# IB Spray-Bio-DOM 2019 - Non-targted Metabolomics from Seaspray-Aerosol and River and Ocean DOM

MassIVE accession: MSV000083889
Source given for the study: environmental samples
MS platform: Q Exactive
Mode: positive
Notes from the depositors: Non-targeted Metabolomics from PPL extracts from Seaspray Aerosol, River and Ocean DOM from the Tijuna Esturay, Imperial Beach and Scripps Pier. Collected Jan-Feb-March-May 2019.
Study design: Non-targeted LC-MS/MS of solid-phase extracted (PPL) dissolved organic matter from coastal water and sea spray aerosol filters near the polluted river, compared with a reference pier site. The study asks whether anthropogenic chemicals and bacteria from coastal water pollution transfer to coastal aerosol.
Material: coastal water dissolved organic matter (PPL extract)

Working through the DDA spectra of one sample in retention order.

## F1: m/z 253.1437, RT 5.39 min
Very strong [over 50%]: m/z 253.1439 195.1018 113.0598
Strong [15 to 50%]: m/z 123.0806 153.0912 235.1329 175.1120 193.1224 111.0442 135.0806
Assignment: Ion formula C14H21O4+; adduct and structure open. Estimated probability 0.99.
Peak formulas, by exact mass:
111.0442 C6H7O2+
113.0598 C6H9O2+
135.0806 C9H11O+
153.0912 C9H13O2+
175.1120 C12H15O+ (C2H6O3 lost)
193.1224 C12H17O2+ (C2H4O2 lost)
195.1018 C11H15O3+ (C3H6O lost)
235.1329 C14H19O3+ (H2O lost)
253.1439 precursor

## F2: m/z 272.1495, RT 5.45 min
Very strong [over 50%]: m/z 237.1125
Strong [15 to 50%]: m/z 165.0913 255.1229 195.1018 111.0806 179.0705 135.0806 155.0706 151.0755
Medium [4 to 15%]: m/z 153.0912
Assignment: Ion C13H22NO5+, likely [M+NH4]+ of C13H18O5; structure open. Estimated probability 1.00.
Peak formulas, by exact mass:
111.0806 C7H11O+
135.0806 C9H11O+
151.0755 C9H11O2+
153.0912 C9H13O2+
155.0706 C8H11O3+
165.0913 C10H13O2+
179.0705 C10H11O3+ (C3H11NO2 lost)
195.1018 C11H15O3+ (C2H7NO2 lost)
237.1125 C13H17O4+ (H2O + NH3 lost)
255.1229 C13H19O5+ (NH3 lost)

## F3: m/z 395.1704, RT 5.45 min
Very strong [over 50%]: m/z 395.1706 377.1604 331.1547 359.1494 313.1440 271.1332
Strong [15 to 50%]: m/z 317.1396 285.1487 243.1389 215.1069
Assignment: Ion formula C20H27O8+; adduct and structure open. Estimated probability 1.00.
Peak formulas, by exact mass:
215.1069 C14H15O2+
243.1389 C16H19O2+
271.1332 C17H19O3+
285.1487 C18H21O3+
313.1440 C19H21O4+ (CH6O4 lost)
317.1396 C18H21O5+ (C2H6O3 lost)
331.1547 C19H23O5+ (CH2O2 + H2O lost)
359.1494 C20H23O6+ (2 H2O lost)
377.1604 C20H25O7+ (H2O lost)
395.1706 precursor

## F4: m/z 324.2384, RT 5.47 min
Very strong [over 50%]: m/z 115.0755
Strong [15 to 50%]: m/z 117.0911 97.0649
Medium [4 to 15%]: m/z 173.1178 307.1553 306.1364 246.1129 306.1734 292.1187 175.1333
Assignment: Ion C15H34NO6+, likely [M+NH4]+ of C15H30O6; structure open. Estimated probability 0.99.
Peak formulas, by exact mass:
97.0649 C6H9O+
115.0755 C6H11O2+
117.0911 C6H13O2+
173.1178 C9H17O3+
175.1333 C9H19O3+

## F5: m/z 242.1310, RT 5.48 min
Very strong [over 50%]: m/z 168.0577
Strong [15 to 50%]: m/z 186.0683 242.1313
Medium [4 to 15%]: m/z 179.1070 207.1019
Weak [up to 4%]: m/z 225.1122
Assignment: [M+H]+ of C13H20ClNO: threo-Dihydrobupropion, CC(NC(C)(C)C)C(O)c1cccc(Cl)c1. Likely class: Benzene and substituted derivatives. Estimated probability 0.92.
Structure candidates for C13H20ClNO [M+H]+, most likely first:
threo-Dihydrobupropion, CC(NC(C)(C)C)C(O)c1cccc(Cl)c1, p=0.92
other, p=0.08
Peak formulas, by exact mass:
168.0577 C9H11ClN+ (C4H10O lost)
186.0683 C9H13ClNO+ (piece *NC(C)C(O)c1cccc(Cl)c1)
242.1313 precursor
